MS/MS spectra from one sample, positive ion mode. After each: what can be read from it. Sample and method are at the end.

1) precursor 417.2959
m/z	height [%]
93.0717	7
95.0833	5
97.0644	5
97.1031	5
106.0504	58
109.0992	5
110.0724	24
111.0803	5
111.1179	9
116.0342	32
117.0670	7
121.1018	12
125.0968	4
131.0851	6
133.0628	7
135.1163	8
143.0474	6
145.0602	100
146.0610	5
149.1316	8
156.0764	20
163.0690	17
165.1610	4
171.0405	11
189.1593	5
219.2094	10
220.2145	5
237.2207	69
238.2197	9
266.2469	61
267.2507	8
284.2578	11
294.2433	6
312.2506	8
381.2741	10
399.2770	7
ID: Ion C21H41N2O6+, likely [M+H]+ of C21H40N2O6; structure open. Class: Carboxylic acids and derivatives. tR 6.3 min.
Possible structures for C21H40N2O6 [M+H]+ (probability): 0.18 CCCCCCCCCCCCCC(O)CC(=O)NCC(=O)NC(CO)C(=O)O (in silico) | 0.04 CC(C)CCCCCCCCCCC(O)CC(=O)NCC(=O)NC(CO)C(=O)O (in silico) | 0.78 other
Peaks: 97.0644 C6H9O+ | 106.0504 C3H8NO3+ | 111.0803 C7H11O+ | 116.0342 C4H6NO3+ | 121.1018 C9H13+ | 125.0968 C8H13O+ | 131.0851 C10H11+ | 135.1163 C10H15+ | 145.0602 C5H9N2O3+ | 149.1316 C11H17+ | 171.0405 C6H7N2O4+ | 189.1593 C9H21N2O2+ | 237.2207 C16H29O+ | 266.2469 C17H32NO+ | 284.2578 C17H34NO2+ | 294.2433 C18H32NO2+ | 381.2741 C21H37N2O4+ (loss of 2 H2O)

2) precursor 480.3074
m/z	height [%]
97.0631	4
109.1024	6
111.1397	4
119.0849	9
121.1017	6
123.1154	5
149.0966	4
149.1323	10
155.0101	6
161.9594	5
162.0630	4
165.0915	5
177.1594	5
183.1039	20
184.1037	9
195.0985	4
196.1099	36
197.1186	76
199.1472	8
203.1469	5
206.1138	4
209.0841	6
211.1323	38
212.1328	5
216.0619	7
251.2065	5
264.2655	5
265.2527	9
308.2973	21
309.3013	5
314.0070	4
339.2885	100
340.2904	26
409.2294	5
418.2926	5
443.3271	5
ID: Fragments are those of a lysophosphatidylethanolamine. Mass fits LPE 18:1, C23H46NO7P, as [M+H]+. tR 6.6 min.
Peaks: 119.0849 C9H11+ | 121.1017 C9H13+ | 149.0966 C10H13O+ | 149.1323 C11H17+ | 155.0101 C3H8O5P+ | 161.9594 C3HNO5P+ | 165.0915 C10H13O2+ | 196.1099 C7H19NO3P+ | 199.1472 C15H19+ | 211.1323 C12H19O3+ | 265.2527 C18H33O+ | 339.2885 C21H39O3+

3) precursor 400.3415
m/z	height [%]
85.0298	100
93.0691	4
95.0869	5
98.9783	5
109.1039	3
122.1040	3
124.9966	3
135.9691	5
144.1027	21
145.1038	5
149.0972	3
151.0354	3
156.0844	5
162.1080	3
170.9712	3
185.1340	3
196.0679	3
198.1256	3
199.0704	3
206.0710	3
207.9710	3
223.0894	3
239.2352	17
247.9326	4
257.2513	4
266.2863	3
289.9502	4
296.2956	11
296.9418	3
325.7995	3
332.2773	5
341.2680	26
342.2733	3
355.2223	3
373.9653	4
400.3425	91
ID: Lipid: CAR 16:0 (C23H45NO4, [M+H]+). tR 6.7 min.
Peaks: 93.0691 C7H9+ | 144.1027 C7H14NO2+ | 296.2956 C19H38NO+ | 341.2680 C20H37O4+ (loss of C3H9N) | 400.3425 C23H46NO4+ precursor

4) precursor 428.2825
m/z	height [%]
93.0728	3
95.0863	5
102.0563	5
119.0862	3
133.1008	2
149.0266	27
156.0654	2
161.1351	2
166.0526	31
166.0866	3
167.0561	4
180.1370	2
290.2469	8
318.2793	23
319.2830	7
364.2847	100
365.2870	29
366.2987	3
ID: Ion C23H42NO4S+, likely [M+H]+ of C23H41NO4S; structure open. Class: Carboxylic acids and derivatives. tR 6.7 min.
Peaks: 95.0863 C7H11+ | 149.0266 C5H9O3S+ | 166.0526 C5H12NO3S+ | 290.2469 C19H32NO+ | 318.2793 C21H36NO+ | 364.2847 C22H38NO3+ (loss of CH4OS)

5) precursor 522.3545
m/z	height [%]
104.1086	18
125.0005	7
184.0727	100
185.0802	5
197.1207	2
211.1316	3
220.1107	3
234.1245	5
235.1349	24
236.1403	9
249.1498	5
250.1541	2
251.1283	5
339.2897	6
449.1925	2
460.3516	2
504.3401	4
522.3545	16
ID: The ion is C26H53NO7P+. Class: Glycerophospholipids. tR 6.7 min.
Peaks: 125.0005 C2H6O4P+ | 184.0727 C5H15NO4P+ | 185.0802 C9H13O4+ | 234.1245 C10H21NO3P+ | 235.1349 C17H17N+• | 251.1283 C14H19O4+ | 339.2897 C21H39O3+ | 522.3545 C26H53NO7P+ precursor

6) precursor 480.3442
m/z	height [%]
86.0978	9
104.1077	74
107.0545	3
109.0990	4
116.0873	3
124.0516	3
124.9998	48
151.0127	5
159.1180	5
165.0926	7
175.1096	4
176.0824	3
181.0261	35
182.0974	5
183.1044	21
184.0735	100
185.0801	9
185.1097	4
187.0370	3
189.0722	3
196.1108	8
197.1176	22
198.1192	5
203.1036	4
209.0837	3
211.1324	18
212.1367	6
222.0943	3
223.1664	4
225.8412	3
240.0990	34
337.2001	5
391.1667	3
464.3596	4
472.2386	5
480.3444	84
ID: Ion C24H51NO6P+, likely [M+H]+ of C24H50NO6P; structure open. Class: Glycerophospholipids. tR 6.8 min.
Peaks: 104.1077 C5H14NO+ | 124.9998 C2H6O4P+ | 181.0261 C5H10O5P+ | 184.0735 C5H15NO4P+ | 197.1176 C11H17O3+ | 211.1324 C12H19O3+ | 240.0990 C8H19NO5P+ | 480.3444 C24H51NO6P+ precursor

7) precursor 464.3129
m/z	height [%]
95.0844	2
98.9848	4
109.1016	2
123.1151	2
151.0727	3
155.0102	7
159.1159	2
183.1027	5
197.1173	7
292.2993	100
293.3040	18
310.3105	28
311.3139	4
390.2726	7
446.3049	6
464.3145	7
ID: Ion C23H47NO6P+, likely [M+H]+ of C23H46NO6P; structure open. Class: Glycerophospholipids. tR 6.8 min.
Possible structures for C23H46NO6P [M+H]+ (probability): 0.14 CCCCCC=CCC=CCCCCCCCCNCCOP(=O)(O)OCC(O)CO (in silico) | 0.86 other
Peaks: 98.9848 H4O4P+ | 155.0102 C3H8O5P+ | 197.1173 C11H17O3+ | 292.2993 C20H38N+ | 310.3105 C20H40NO+ | 464.3145 C23H47NO6P+ precursor

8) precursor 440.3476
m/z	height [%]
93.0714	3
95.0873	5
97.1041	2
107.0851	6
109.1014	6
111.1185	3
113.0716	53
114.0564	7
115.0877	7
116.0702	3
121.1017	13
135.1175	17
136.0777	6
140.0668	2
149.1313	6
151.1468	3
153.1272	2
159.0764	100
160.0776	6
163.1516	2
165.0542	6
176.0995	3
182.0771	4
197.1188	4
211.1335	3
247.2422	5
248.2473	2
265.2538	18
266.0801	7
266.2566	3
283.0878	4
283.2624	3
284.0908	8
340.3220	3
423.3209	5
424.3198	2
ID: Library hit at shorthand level: FA 18:1 amide of citrulline | C24H45N3O4 | [M+H]+. The chain is known only by its carbons and double bonds. Compound class: N-acyl amide. tR 7.0 min.
Peaks: 107.0851 C8H11+ | 109.1014 C8H13+ | 113.0716 C5H9N2O+ | 116.0702 C5H10NO2+ | 121.1017 C9H13+ | 135.1175 C10H15+ | 153.1272 C10H17O+ | 159.0764 C6H11N2O3+ | 247.2422 C18H31+ | 423.3209 C24H43N2O4+ (loss of NH3)

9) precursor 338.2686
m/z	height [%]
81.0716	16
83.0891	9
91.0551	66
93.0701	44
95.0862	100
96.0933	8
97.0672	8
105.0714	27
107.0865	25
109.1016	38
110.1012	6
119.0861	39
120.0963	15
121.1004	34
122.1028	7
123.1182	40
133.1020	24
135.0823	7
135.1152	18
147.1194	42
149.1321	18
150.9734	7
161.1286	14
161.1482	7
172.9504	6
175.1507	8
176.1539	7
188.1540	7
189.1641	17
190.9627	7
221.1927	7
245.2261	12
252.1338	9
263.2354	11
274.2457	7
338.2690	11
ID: The ion is C20H36NO3+. tR 7.1 min.
Peaks: 91.0551 C7H7+ | 93.0701 C7H9+ | 95.0862 C7H11+ | 107.0865 C8H11+ | 109.1016 C8H13+ | 119.0861 C9H11+ | 121.1004 C9H13+ | 133.1020 C10H13+ | 149.1321 C11H17+ | 189.1641 C14H21+ | 245.2261 C18H29+ (loss of C2H7NO3) | 338.2690 C20H36NO3+ precursor

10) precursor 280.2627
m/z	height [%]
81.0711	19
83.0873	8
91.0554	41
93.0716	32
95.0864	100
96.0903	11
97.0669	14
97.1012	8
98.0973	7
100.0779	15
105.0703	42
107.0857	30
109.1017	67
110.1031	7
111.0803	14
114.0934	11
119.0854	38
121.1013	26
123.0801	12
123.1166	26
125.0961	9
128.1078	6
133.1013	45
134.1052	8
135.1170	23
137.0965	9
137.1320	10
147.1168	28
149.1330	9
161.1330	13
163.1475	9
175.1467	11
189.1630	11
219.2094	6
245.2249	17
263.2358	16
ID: The ion is C18H34NO+. tR 7.4 min.
Peaks: 95.0864 C7H11+ | 97.1012 C7H13+ | 98.0973 C6H12N+ | 105.0703 C8H9+ | 107.0857 C8H11+ | 109.1017 C8H13+ | 111.0803 C7H11O+ | 119.0854 C9H11+ | 121.1013 C9H13+ | 123.0801 C8H11O+ | 123.1166 C9H15+ | 125.0961 C8H13O+ | 128.1078 C7H14NO+ | 133.1013 C10H13+ | 135.1170 C10H15+ | 137.0965 C9H13O+ | 137.1320 C10H17+ | 147.1168 C11H15+ | 149.1330 C11H17+ | 163.1475 C12H19+ | 263.2358 C18H31O+ (loss of NH3)

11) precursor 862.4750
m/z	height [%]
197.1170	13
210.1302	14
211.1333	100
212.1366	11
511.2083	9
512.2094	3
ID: No annotation. tR 7.5 min.

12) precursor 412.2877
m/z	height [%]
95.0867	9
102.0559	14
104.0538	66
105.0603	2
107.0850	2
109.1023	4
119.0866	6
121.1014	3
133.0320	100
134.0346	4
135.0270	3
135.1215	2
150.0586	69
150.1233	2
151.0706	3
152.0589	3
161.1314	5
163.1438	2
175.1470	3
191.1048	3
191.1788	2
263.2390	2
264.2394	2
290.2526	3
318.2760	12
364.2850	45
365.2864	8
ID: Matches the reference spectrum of FA 18:2 amide of methionine: C23H41NO3S, ion [M+H]+. Class: N-acyl amide. tR 7.7 min.
Peaks: 102.0559 C4H8NO2+ | 104.0538 C4H10NS+ | 107.0850 C8H11+ | 121.1014 C9H13+ | 133.0320 C5H9O2S+ | 135.0270 C8H7S+ | 150.0586 C5H12NO2S+ | 364.2850 C22H38NO3+ (loss of CH4S)

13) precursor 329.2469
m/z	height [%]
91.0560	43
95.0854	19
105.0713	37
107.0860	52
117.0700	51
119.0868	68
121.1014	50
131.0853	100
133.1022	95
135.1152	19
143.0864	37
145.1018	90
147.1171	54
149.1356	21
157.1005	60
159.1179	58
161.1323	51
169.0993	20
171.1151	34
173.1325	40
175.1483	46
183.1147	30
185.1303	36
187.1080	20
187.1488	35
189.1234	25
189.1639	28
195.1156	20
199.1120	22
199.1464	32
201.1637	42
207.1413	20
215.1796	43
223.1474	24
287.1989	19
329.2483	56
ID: The ion is C22H33O2+. Class: Fatty Acyls. tR 7.8 min.
Peaks: 95.0854 C7H11+ | 107.0860 C8H11+ | 117.0700 C9H9+ | 121.1014 C9H13+ | 131.0853 C10H11+ | 133.1022 C10H13+ | 143.0864 C11H11+ | 145.1018 C11H13+ | 147.1171 C11H15+ | 157.1005 C12H13+ | 161.1323 C12H17+ | 173.1325 C13H17+ | 175.1483 C13H19+ | 187.1488 C14H19+ | 189.1639 C14H21+ | 199.1120 C14H15O+ | 201.1637 C15H21+ | 215.1796 C16H23+ | 329.2483 C22H33O2+ precursor

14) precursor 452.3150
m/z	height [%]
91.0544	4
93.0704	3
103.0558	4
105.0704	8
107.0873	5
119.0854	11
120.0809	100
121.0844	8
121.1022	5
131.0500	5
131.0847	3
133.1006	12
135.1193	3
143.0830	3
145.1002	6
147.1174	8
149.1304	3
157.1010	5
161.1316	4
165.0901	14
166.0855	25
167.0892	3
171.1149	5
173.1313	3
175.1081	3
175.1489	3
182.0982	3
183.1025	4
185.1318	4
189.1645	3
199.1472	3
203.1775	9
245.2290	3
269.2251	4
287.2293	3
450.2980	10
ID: Ion C29H42NO3+, likely [M+H]+ of C29H41NO3; structure open. Class: Carboxylic acids and derivatives. tR 7.9 min.
Peaks: 91.0544 C7H7+ | 105.0704 C8H9+ | 119.0854 C9H11+ | 120.0809 C8H10N+ | 131.0500 C9H7O+ | 133.1006 C10H13+ | 145.1002 C11H13+ | 147.1174 C11H15+ | 157.1010 C12H13+ | 165.0901 C10H13O2+ | 166.0855 C9H12NO2+

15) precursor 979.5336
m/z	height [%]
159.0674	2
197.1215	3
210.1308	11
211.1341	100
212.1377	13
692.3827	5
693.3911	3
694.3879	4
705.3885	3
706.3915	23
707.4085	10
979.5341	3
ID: Unassigned. tR 8.2 min.

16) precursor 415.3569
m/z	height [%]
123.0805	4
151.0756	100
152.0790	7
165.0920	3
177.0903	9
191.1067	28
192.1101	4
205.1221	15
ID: Ion formula probably C28H47O2+. Class: Prenol lipids. tR 8.5 min.
Peaks: 123.0805 C8H11O+ | 151.0756 C9H11O2+ | 177.0903 C11H13O2+ | 191.1067 C12H15O2+ | 205.1221 C13H17O2+

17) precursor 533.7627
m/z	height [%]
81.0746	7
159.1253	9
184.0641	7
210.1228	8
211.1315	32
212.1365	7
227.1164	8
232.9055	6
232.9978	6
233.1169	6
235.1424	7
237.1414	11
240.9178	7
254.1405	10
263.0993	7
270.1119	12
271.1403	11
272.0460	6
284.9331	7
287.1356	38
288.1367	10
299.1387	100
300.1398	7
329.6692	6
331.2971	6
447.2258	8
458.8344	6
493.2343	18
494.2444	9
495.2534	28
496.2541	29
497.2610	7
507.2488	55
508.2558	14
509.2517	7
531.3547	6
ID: No annotation. tR 9.1 min.

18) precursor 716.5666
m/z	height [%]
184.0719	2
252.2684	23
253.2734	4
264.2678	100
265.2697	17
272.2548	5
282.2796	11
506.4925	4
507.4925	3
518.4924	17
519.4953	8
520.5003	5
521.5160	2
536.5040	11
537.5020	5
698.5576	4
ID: Ion C40H78NO9+, likely [M+H]+ of C40H77NO9; structure open. Class: Sphingolipids. tR 9.5 min.
Peaks: 252.2684 C17H34N+ | 264.2678 C18H34N+ | 282.2796 C18H36NO+ | 506.4925 C33H64NO2+ | 518.4924 C34H64NO2+ | 536.5040 C34H66NO3+ | 537.5020 C38H65O+

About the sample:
Species: Mus musculus
Acquired on: impact
Study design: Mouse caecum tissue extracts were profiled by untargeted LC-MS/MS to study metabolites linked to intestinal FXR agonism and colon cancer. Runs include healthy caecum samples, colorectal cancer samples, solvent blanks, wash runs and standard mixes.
Sample: material: caecum tissue; health: healthy; extract: methanol-water (1:1); method: C18 RP-UHPLC, Bruker Maxis Impact, positive ESI
Title: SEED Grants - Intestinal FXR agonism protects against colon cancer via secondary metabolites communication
Keywords: SEED Grants, Mouse, GNPS, Metabolomics
